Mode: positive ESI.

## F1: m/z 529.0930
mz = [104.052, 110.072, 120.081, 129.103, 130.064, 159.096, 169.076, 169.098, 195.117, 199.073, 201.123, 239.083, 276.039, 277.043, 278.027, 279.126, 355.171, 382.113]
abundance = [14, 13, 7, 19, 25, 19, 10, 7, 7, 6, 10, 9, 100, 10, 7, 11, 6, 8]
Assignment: Ion C20H22N6NaO6S2+, likely [2M+Na]+ of C10H11N3O3S; structure open. Likely class: Benzene and substituted derivatives. Another ion of the same compound would help confirm this. Eluted at 220 s.
Assigned peaks: 201.123 = C9H17N2O3+ | 130.064 = C9H8N+ | 129.103 = C6H13N2O+ | 120.081 = C8H10N+ | 104.052 = C4H10NS+

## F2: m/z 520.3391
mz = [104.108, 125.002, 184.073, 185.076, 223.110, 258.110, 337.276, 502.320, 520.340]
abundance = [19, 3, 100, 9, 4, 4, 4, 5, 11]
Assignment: Fragments are those of a lysophosphatidylcholine. Mass fits LPC 18:2, C26H50NO7P, as [M+H]+. Eluted at 388 s.
Assigned peaks: 520.340 = C26H51NO7P+ precursor | 104.108 = C5H14NO+

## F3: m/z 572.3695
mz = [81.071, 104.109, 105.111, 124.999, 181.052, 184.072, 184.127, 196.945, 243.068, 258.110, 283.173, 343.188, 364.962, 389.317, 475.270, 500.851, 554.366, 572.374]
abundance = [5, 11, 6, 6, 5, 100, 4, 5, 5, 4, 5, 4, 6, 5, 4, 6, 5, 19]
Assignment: [M+H]+ of LPC 22:4, C30H54NO7P. Eluted at 418 s.
Assigned peaks: 572.374 = C30H55NO7P+ precursor | 343.188 = C14H32O7P+ | 124.999 = C2H6O4P+ | 81.071 = C6H9+

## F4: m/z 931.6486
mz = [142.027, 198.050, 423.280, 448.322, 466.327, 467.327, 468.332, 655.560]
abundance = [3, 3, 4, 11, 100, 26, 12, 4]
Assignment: Composition C46H97N2O12P2+; not identified further. Eluted at 453 s.

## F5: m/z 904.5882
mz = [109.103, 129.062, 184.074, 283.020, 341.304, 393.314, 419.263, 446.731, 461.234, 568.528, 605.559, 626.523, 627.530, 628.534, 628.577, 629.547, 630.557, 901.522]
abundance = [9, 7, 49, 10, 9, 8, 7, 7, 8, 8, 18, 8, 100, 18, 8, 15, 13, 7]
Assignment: phosphatidylinositol; PI 38:4; C47H83O13P; [M+NH4]+. Only the total of carbons and double bonds is known. Eluted at 500 s.
Assigned peaks: 629.547 = C41H73O4+ | 568.528 = C35H70NO4+ | 419.263 = C21H39O8+ | 341.304 = C21H41O3+ | 283.020 = C8H12O9P+

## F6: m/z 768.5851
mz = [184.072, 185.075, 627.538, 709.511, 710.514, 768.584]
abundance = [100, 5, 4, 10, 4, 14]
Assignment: Ion C44H83NO7P+; neutral C44H82NO7P, RDBE 5; structure open. Eluted at 506 s.
Assigned peaks: 768.584 = C44H83NO7P+ precursor | 709.511 = C41H74O7P+ loss of C3H9N | 627.538 = C41H71O4+

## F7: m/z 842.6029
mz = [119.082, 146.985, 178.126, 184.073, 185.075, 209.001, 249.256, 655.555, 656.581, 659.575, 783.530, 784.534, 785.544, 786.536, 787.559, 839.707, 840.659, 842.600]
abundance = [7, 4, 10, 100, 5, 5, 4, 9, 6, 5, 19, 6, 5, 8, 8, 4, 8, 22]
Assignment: Composition C48H86NNaO7P+; not identified further. Likely class: Glycerophospholipids. Another ion of the same compound would help confirm this. Eluted at 578 s.
Assigned peaks: 842.600 = C48H86NNaO7P+ precursor | 786.536 = C44H78NNaO7P+ loss of C4H8 | 785.544 = C45H79NaO7P+ loss of C3H7N | 783.530 = C45H77NaO7P+ loss of C3H9N | 209.001 = C9H6O4P+

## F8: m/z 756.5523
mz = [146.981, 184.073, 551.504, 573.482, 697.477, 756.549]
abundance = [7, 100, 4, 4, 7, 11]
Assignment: Ion C42H79NO8P+, likely [M+H]+ of C42H78NO8P; structure open. Likely class: Glycerophospholipids. Eluted at 616 s.
Assigned peaks: 756.549 = C42H79NO8P+ precursor | 697.477 = C39H70O8P+ loss of C3H9N

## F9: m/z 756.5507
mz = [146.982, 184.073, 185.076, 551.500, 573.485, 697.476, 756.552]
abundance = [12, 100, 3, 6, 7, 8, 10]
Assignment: Ion C42H79NO8P+, likely [M+H]+ of C42H78NO8P; structure open. Likely class: Glycerophospholipids. Eluted at 675 s.
Assigned peaks: 756.552 = C42H79NO8P+ precursor | 697.476 = C39H70O8P+ loss of C3H9N | 573.485 = C37H65O4+ | 551.500 = C35H67O4+

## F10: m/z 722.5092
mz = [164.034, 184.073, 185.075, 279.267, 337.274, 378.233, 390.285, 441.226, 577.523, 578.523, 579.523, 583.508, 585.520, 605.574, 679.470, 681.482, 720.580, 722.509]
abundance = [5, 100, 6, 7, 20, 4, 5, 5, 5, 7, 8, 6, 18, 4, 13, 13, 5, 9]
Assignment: Tentative composition C41H73NO7P+. Likely class: Glycerophospholipids. Eluted at 702 s.
Assigned peaks: 722.509 = C41H73NO7P+ precursor | 681.482 = C39H70O7P+ loss of C2H3N | 679.470 = C39H68O7P+ loss of C2H5N | 585.520 = C39H69O3+ | 583.508 = C39H67O3+ | 578.523 = C40H68NO+ | 577.523 = C37H69O4+ | 337.274 = C21H37O3+ | 279.267 = C19H35O+ | 164.034 = C8H6NO3+

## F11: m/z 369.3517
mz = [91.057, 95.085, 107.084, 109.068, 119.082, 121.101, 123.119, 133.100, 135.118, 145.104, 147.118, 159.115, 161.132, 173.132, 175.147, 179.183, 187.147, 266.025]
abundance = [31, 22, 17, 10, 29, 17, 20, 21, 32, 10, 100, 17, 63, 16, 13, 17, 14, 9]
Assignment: Composition C27H45+; not identified further. Likely class: Steroids and steroid derivatives. Eluted at 703 s.
Possible structures (probability): CC(C)CCCC(C)C1CCC2C3C=CC4=CCCCC4(C)C3CCC12C as [M+H]+ (0.09) | Cholesta-3,5-diene, CC(C)CCCC(C)C1CCC2C3CC=C4C=CCCC4(C)C3CCC12C as [M+H]+ (0.06) | Cholesterol, CC(C)CCCC(C)C1CCC2C3CC=C4CC(O)CCC4(C)C3CCC12C as [M+H-H2O]+ (0.05) | C=CC(C(C)C)C(C)C1CCC2C3CC=C4CCCCC4(C)C3CCC12C as [M+H]+ (0.04) | something else (0.76)
Assigned peaks: 187.147 = C14H19+ | 175.147 = C13H19+ | 173.132 = C13H17+ | 161.132 = C12H17+ | 159.115 = C12H15+ | 147.118 = C11H15+ | 135.118 = C10H15+ | 133.100 = C10H13+ | 121.101 = C9H13+ | 107.084 = C8H11+ | 95.085 = C7H11+

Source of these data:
Sample origin: Homo sapiens
Instrument: maXis
Preparation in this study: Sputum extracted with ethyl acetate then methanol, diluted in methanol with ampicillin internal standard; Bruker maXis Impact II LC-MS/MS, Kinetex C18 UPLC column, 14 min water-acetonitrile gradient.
Sample metadata: extract: ethyl acetate and methanol; method: Bruker maXis Impact II, C18 reversed-phase LC-MS/MS; material: sputum; clinical group: cystic fibrosis
Dataset: Longitudinal CF Sputum Samples
Accession: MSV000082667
